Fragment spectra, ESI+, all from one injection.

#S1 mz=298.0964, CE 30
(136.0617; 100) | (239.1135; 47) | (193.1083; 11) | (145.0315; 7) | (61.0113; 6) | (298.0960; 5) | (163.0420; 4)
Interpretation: Level 3: C11H15N5O3S | [M+H]+ | 5'-methylthioadenosine or isomer | CSCC1OC(n2cnc3c(N)ncnc32)C(O)C1O. Elutes at 15.1 min.
Fragment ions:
61.0113 = C2H5S+
136.0617 = C5H6N5+
145.0315 = C6H9O2S+
163.0420 = C6H11O3S+
298.0960 = C11H16N5O3S+ (precursor)

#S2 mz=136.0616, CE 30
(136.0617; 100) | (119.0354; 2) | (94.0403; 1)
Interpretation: Composition C5H6N5+; not identified further. Possibly formed in the source. Estimated probability 1.00. Elutes at 15.1 min.
Fragment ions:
94.0403 = C4H4N3+
119.0354 = C5H3N4+
136.0617 = C5H6N5+ (precursor)

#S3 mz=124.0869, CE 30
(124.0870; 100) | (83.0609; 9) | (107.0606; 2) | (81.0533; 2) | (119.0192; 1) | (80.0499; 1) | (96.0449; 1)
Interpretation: Composition C6H10N3+; not identified further. Estimated probability 1.00. Elutes at 15.1 min.
Fragment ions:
80.0499 = C5H6N+
83.0609 = C4H7N2+
107.0606 = C6H7N2+
124.0870 = C6H10N3+ (precursor)

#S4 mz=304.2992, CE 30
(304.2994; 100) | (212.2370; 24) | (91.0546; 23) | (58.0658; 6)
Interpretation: Composition C21H38N+; not identified further. Estimated probability 1.00. Elutes at 15.1 min.
Fragment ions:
58.0658 = C3H8N+
91.0546 = C7H7+
212.2370 = C14H30N+
304.2994 = C21H38N+ (precursor)

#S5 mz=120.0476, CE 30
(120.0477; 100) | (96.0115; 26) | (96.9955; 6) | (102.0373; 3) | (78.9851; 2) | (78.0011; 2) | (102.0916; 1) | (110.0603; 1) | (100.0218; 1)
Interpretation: Not annotated. Elutes at 15.2 min.

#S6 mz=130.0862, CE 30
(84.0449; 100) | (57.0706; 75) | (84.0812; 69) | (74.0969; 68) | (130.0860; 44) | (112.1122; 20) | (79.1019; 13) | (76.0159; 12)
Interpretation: Composition C6H12NO2+; not identified further. Possibly formed in the source. Estimated probability 1.00. Elutes at 15.1 min.
Fragment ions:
57.0706 = C4H9+
74.0969 = C4H12N+
84.0449 = C4H6NO+
84.0812 = C5H10N+
130.0860 = C6H12NO2+ (precursor)

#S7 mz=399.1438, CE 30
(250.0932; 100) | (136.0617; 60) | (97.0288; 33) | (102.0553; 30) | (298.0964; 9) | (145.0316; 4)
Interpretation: S-adenosyl-L-methionine, C15H22N6O5S, [M+H]+, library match (level 2). SMILES C[S+](CCC(N)C(=O)[O-])CC1OC(n2cnc3c(N)ncnc32)C(O)C1O. Elutes at 15.1 min.
Fragment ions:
97.0288 = C5H5O2+
102.0553 = C4H8NO2+
136.0617 = C5H6N5+ protonated adenine
145.0316 = C6H9O2S+
250.0932 = C10H12N5O3+ from *CC1OC(n2cnc3c(N)ncnc32)C(O)C1O
298.0964 = C11H16N5O3S+

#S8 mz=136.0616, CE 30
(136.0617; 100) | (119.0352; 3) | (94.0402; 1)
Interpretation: Composition C5H6N5+; not identified further. Possibly formed in the source. Estimated probability 1.00. Elutes at 15.2 min.
Fragment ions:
94.0402 = C4H4N3+
119.0352 = C5H3N4+
136.0617 = C5H6N5+ (precursor)

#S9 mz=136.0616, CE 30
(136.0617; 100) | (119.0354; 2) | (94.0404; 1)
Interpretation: Composition C5H6N5+; not identified further. Possibly formed in the source. Estimated probability 1.00. Elutes at 15.1 min.
Fragment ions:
94.0404 = C4H4N3+
119.0354 = C5H3N4+
136.0617 = C5H6N5+ (precursor)

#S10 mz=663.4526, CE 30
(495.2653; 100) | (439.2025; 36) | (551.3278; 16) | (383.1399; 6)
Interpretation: Level 2: Tris(2,4-di-tert-butylphenyl)phosphate | C42H63O4P | [M+H]+ | CC(C)(C)c1ccc(OP(=O)(Oc2ccc(C(C)(C)C)cc2C(C)(C)C)Oc2ccc(C(C)(C)C)cc2C(C)(C)C)c(C(C)(C)C)c1. Elutes at 15.1 min.
Fragment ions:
383.1399 = C22H24O4P+
439.2025 = C26H32O4P+
495.2653 = C30H40O4P+
551.3278 = C34H48O4P+

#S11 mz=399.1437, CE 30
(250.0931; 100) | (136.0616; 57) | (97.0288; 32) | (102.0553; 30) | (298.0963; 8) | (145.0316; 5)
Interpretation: Putatively S-adenosyl-L-methionine (C15H22N6O5S, [M+H]+): C[S+](CCC(N)C(=O)[O-])CC1OC(n2cnc3c(N)ncnc32)C(O)C1O. Elutes at 15.2 min.
Fragment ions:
97.0288 = C5H5O2+
102.0553 = C4H8NO2+
136.0616 = C5H6N5+ protonated adenine
145.0316 = C6H9O2S+
250.0931 = C10H12N5O3+ from *CC1OC(n2cnc3c(N)ncnc32)C(O)C1O
298.0963 = C11H16N5O3S+

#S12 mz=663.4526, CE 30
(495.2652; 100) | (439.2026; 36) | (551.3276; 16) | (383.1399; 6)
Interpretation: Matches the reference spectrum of Tris(2,4-di-tert-butylphenyl)phosphate. Formula C42H63O4P, ion [M+H]+, structure CC(C)(C)c1cc(C(C)(C)C)ccc1OP(=O)(Oc1ccc(C(C)(C)C)cc1C(C)(C)C)Oc1ccc(C(C)(C)C)cc1C(C)(C)C. Elutes at 15.0 min.
Fragment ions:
383.1399 = C22H24O4P+
439.2026 = C26H32O4P+
495.2652 = C30H40O4P+
551.3276 = C34H48O4P+

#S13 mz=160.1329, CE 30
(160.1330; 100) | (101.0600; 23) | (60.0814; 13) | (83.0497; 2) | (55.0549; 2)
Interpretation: Composition C8H18NO2+; not identified further. Estimated probability 1.00. Elutes at 15.1 min.
Fragment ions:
55.0549 = C4H7+
60.0814 = C3H10N+
83.0497 = C5H7O+
101.0600 = C5H9O2+
160.1330 = C8H18NO2+ (precursor)

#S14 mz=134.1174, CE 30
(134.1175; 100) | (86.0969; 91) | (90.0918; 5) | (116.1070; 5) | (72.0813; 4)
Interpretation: Composition C6H16NO2+; not identified further. Estimated probability 1.00. Elutes at 15.2 min.
Fragment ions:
72.0813 = C4H10N+
86.0969 = C5H12N+
90.0918 = C4H12NO+
116.1070 = C6H14NO+
134.1175 = C6H16NO2+ (precursor)

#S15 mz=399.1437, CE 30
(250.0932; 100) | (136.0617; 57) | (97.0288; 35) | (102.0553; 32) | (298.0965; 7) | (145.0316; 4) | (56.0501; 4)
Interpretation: [M+H]+, C15H22N6O5S, C[S+](CCC(N)C(=O)[O-])CC1OC(n2cnc3c(N)ncnc32)C(O)C1O, S-adenosyl-L-methionine [level 2]. Elutes at 15.1 min.
Fragment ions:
56.0501 = C3H6N+
97.0288 = C5H5O2+
102.0553 = C4H8NO2+
136.0617 = C5H6N5+ protonated adenine
145.0316 = C6H9O2S+
250.0932 = C10H12N5O3+ from *CC1OC(n2cnc3c(N)ncnc32)C(O)C1O
298.0965 = C11H16N5O3S+

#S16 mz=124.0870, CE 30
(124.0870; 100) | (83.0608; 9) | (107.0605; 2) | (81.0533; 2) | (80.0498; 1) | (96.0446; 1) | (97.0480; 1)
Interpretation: Composition C6H10N3+; not identified further. Estimated probability 1.00. Elutes at 15.2 min.
Fragment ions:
80.0498 = C5H6N+
83.0608 = C4H7N2+
107.0605 = C6H7N2+
124.0870 = C6H10N3+ (precursor)

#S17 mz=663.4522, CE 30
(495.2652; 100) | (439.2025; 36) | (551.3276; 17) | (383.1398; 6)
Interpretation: Level 2: Tris(2,4-di-tert-butylphenyl)phosphate | C42H63O4P | [M+H]+ | c1cc(C(C)(C)C)cc(C(C)(C)C)c1OP(=O)(Oc1ccc(C(C)(C)C)cc1C(C)(C)C)Oc1ccc(C(C)(C)C)cc1C(C)(C)C Regioisomers cannot be ruled out by MS2. Elutes at 15.2 min.
Fragment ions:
383.1398 = C22H24O4P+
439.2025 = C26H32O4P+
495.2652 = C30H40O4P+
551.3276 = C34H48O4P+

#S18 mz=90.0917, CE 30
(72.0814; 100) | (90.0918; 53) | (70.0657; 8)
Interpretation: Unassigned. Elutes at 15.2 min.

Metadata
Species: Mus musculus
MS platform: Thermo Q Exactive HF-X Orbitrap
Material: Liver
Genotype: wild type
Extract: acetonitrile/methanol/water 4/4/2
Treatment: fed (control)
Method: HILIC positive mode
This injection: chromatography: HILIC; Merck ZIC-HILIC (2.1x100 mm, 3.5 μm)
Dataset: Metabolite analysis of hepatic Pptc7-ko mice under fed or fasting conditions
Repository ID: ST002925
